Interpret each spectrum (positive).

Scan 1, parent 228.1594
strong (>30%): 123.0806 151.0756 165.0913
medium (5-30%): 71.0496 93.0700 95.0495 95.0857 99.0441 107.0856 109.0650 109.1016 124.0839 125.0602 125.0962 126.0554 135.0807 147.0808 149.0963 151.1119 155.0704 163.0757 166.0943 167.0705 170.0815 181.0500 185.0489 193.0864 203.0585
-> Ion formula C12H22NO3+; adduct and structure open. Eluted at 1.2 min.

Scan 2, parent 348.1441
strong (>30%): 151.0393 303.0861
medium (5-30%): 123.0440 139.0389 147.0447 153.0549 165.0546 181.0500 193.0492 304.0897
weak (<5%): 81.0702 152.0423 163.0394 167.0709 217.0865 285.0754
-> Fragment formulas: 303.0861 C16H15O6+, 151.0393 C8H7O3+, 123.0440 C7H7O2+. Ion formula C18H22NO6+; adduct and structure open. Eluted at 1.2 min.

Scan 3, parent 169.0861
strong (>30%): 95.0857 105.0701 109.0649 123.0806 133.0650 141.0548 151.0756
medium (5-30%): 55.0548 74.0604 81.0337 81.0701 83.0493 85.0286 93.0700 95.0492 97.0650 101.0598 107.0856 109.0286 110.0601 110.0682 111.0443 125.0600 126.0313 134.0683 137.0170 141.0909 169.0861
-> Ion formula C9H13O3+; adduct and structure open. Eluted at 1.2 min.

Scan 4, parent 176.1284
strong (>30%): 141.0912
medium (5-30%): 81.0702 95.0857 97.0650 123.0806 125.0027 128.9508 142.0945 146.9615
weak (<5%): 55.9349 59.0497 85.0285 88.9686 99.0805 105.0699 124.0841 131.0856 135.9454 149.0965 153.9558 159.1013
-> Fragment formulas: 141.0912 C8H13O2+, 97.0650 C6H9O+, 95.0857 C7H11+. Ion C8H18NO3+, likely [M+NH4]+ of C8H14O3; structure open. Eluted at 1.2 min.
Candidates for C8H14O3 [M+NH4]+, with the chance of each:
- 5-ethyl-5-[(1R)-1-hydroxyethyl]oxolan-2-one, CCC1(C(C)O)CCC(=O)O1: 5%
- 4-ethyl-5-oxohexanoic acid, CCC(CCC(=O)O)C(C)=O: 5%
- 6-(1-hydroxyethyl)-5-methyloxan-2-one, CC(O)C1OC(=O)CCC1C: 4%
- not listed: 86%

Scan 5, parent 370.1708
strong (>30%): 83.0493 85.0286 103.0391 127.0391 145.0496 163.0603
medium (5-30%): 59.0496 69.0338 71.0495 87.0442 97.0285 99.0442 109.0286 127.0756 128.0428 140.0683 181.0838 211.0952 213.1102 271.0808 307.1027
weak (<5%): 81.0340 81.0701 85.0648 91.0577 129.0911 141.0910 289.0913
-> Ion C14H28NO10+, likely [M+NH4]+ of C14H24O10; structure open. Class: Saccharolipids. Eluted at 1.0 min.
Candidates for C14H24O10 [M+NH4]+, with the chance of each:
- CCOC1OC(COC(=O)CC(C)(O)CC(=O)O)C(O)C(O)C1O: 23%
- CCOC1OC(CO)C(OC(=O)CC(C)(O)CC(=O)O)C(O)C1O: 7%
- not listed: 70%

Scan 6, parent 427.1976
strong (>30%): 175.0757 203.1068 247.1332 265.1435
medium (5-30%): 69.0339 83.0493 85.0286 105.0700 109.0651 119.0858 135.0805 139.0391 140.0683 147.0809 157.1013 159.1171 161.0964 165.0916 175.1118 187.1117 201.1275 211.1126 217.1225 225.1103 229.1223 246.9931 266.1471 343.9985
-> Main product ions: 265.1435 C15H21O4+, 247.1332 C15H19O3+, 203.1068 C13H15O2+, 175.0757 C11H11O2+, 135.0805 C9H11O+, 85.0286 C4H5O2+. Ion formula C21H31O9+; adduct and structure open. Eluted at 1.4 min.

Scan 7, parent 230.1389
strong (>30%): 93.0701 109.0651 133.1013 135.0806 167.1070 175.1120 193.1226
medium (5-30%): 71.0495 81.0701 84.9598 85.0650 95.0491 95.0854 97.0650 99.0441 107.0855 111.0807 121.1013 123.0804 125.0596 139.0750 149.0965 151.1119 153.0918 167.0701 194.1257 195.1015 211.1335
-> Fragments: 167.1070 C10H15O2+, 135.0806 C9H11O+, 133.1013 C10H13+, 93.0701 C7H9+. Ion C11H20NO4+, likely [M+NH4]+ of C11H16O4; structure open. Eluted at 1.0 min.

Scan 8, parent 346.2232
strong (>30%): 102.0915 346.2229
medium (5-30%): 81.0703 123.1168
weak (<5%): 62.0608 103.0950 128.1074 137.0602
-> Fragment formulas: 123.1168 C9H15+, 102.0915 C5H12NO+. Ion C17H32NO6+, likely [M+H]+ of C17H31NO6; structure open. Eluted at 1.0 min.
Candidates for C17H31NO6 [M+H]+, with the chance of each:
- CC1(C)CC(OC(=O)CCC(=O)OCCO)CC(C)(C)N1CCO (in silico): 16%
- CC1(C)CC(OCCOC(=O)CCC(=O)O)CC(C)(C)N1CCO (in silico): 5%
- not listed: 79%

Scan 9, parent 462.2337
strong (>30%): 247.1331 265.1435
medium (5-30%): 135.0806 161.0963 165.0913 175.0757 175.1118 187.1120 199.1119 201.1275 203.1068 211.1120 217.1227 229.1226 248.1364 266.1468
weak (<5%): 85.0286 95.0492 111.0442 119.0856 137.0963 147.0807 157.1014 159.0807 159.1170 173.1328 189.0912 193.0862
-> Ion C21H36NO10+, likely [M+NH4]+ of C21H32O10; structure open. Class: Prenol lipids. Eluted at 1.4 min.
Candidates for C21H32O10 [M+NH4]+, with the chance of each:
- dihydrophaseic acid 4-O-glucoside, CC(C=CC1(O)C2(C)COC1(C)CC(OC1OC(CO)C(O)C(O)C1O)C2)=CC(=O)O: 28%
- CC1C2(OC3OC(CO)C(O)C(O)C3O)CC34CC(=O)OC3(CC(O)C4C)C1(C)CO2: 5%
- not listed: 67%

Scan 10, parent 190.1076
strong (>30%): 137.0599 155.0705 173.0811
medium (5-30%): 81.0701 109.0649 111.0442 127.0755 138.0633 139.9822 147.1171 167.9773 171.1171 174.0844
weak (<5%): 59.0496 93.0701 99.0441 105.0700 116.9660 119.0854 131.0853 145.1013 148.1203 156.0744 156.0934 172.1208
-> Peaks explained: 173.0811 C8H13O4+, 155.0705 C8H11O3+, 137.0599 C8H9O2+, 127.0755 C7H11O2+, 109.0649 C7H9O+, 81.0701 C6H9+. Ion C8H16NO4+, likely [M+NH4]+ of C8H12O4; structure open. Eluted at 1.1 min.

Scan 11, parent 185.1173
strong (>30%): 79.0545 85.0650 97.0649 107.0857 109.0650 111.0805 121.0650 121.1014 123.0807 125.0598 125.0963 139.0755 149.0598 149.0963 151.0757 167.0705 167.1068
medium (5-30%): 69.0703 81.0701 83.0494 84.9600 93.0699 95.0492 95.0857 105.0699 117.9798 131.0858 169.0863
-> Ion C10H17O3+, likely [M+H]+ of C10H16O3; structure open. Eluted at 1.0 min.

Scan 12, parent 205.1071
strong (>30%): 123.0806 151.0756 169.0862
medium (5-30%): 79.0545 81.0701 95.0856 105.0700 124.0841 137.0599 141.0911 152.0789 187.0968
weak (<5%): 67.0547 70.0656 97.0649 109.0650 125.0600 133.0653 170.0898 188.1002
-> Main product ions: 187.0968 C9H15O4+, 169.0862 C9H13O3+, 151.0756 C9H11O2+, 141.0911 C8H13O2+, 95.0856 C7H11+, 81.0701 C6H9+. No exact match. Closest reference: Hydroxysebacic acid, O=C(O)CCCCCCC(O)CC(=O)O ([M+H]+ 219.1227), shifted by -14.0157 (-CH2). Formula C9H16O5, [M+H]+. The link is tentative. Eluted at 1.3 min.

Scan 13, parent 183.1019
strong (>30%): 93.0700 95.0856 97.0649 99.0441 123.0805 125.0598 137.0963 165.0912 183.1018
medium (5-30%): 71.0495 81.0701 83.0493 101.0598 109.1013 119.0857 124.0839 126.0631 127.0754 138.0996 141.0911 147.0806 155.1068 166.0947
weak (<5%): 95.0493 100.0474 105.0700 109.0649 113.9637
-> Peaks explained: 125.0598 C7H9O2+, 99.0441 C5H7O2+. Ion formula C10H15O3+; adduct and structure open. Eluted at 1.4 min.

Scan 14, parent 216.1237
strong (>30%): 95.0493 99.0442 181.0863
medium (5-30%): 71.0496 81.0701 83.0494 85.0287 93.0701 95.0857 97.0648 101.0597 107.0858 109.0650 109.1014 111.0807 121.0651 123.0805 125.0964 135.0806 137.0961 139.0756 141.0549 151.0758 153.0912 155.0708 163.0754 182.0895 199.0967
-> Ion formula C10H18NO4+; adduct and structure open. Eluted at 1.3 min.

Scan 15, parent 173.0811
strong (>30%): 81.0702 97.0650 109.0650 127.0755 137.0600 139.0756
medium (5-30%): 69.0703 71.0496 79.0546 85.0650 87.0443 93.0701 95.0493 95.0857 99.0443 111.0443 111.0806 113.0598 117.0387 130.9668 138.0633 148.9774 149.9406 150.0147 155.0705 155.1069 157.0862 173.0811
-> Ion formula C8H13O4+; adduct and structure open. Eluted at 1.1 min.

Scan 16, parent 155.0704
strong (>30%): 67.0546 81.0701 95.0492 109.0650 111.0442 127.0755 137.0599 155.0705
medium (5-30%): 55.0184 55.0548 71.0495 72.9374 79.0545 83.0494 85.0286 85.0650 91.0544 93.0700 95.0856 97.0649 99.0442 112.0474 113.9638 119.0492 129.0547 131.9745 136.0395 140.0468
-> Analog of 2-(hydroxymethyl)benzoic acid (O=C(O)c1ccccc1CO); mass difference +2.0157, +H2. That gives C8H10O3 ([M+H]+). Treat the relationship as a lead only. Co-elutes with scan 10, which gives this ion as a fragment: possibly formed in the source. Eluted at 1.1 min.

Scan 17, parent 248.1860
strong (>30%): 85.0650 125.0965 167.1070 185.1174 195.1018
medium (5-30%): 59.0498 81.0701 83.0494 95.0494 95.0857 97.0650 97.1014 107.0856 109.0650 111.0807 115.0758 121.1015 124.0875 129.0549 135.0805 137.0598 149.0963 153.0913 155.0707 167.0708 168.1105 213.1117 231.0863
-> Ion C12H26NO4+, likely [M+NH4]+ of C12H22O4; structure open. Eluted at 1.1 min.

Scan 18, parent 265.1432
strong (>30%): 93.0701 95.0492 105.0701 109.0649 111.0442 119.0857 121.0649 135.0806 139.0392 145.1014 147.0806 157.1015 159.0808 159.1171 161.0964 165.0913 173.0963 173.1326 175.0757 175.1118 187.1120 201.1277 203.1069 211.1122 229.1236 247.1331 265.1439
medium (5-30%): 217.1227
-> Ion formula C15H21O4+; adduct and structure open. Eluted at 1.4 min.

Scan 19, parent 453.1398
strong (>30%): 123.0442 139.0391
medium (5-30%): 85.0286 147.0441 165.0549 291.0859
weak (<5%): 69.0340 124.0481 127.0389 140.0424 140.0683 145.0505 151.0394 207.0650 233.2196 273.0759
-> Peaks explained: 165.0549 C9H9O3+, 139.0391 C7H7O3+, 123.0442 C7H7O2+, 85.0286 C4H5O2+. Ion C21H25O11+, likely [M+H]+ of C21H24O11; structure open. Eluted at 1.0 min.
Candidates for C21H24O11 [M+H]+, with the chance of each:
- Catechin 7-O-glucopyranoside, OCC1OC(Oc2cc(O)c3c(c2)OC(c2ccc(O)c(O)c2)C(O)C3)C(O)C(O)C1O: 50%
- Catechin-5-O-glucoside, OCC1OC(Oc2cc(O)cc3c2CC(O)C(c2ccc(O)c(O)c2)O3)C(O)C(O)C1O: 17%
- Catechin 4'-O-glucopyranoside, OCC1OC(Oc2ccc(C3Oc4cc(O)cc(O)c4CC3O)cc2O)C(O)C(O)C1O: 7%
- Catechin 3'-glucoside, OCC1OC(Oc2cc(C3Oc4cc(O)cc(O)c4CC3O)ccc2O)C(O)C(O)C1O: 5%
- not listed: 21%

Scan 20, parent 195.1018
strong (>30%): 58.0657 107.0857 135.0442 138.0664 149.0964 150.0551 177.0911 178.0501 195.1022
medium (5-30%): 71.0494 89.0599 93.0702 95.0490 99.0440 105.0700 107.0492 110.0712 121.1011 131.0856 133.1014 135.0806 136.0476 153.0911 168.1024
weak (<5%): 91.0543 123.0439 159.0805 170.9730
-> Ion formula C11H15O3+; adduct and structure open. Eluted at 1.2 min.
Candidates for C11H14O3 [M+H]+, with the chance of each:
- Pestalafuranone A, CC=CC1=C(CCC(C)=O)COC1=O: 6%
- O=C1CCC2=C1C1CCCOC1OC2: 5%
- 4-methylidene-2-oxaspiro[4.6]undecane-1,6-dione, C=C1COC(=O)C12CCCCCC2=O: 3%
- not listed: 86%

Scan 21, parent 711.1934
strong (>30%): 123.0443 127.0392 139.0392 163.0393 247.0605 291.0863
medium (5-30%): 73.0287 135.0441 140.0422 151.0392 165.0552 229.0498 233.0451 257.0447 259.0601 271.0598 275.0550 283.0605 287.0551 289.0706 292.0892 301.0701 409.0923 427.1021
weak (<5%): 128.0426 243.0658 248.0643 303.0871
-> Ion C35H35O16+, likely [M+H]+ of C35H34O16; structure open. Class: Flavonoids. Eluted at 1.4 min.
Candidates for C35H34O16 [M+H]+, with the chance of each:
- Oc1cc(O)c2c(c1)OC(c1ccc(O)c(O)c1)C(OC1OCC(O)C(O)C1O)C2c1c(O)cc(O)c2c1OC(c1ccc(O)c(O)c1)C(O)C2 (in silico): 16%
- Oc1cc(O)c2c(c1)OC(c1ccc(O)c(O)c1)C(O)C2c1c(OC2OCC(O)C(O)C2O)cc(O)c2c1OC(c1ccc(O)c(O)c1)C(O)C2: 6%
- not listed: 78%

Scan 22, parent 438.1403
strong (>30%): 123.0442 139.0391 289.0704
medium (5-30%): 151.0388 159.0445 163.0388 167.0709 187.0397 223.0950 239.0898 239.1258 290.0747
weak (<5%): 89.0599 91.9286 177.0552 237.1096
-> Assigned ions: 289.0704 C15H13O6+, 163.0388 C9H7O3+, 139.0391 C7H7O3+, 123.0442 C7H7O2+. Ion C20H24NO10+, likely [M+NH4]+ of C20H20O10; structure open. Class: Flavonoids. Eluted at 1.4 min.

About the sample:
Species: Homo sapiens
MS platform: Q Exactive
Method: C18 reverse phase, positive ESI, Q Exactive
Time: day 2
Material: arm skin swab
Extract: ethanol-water (9:1)
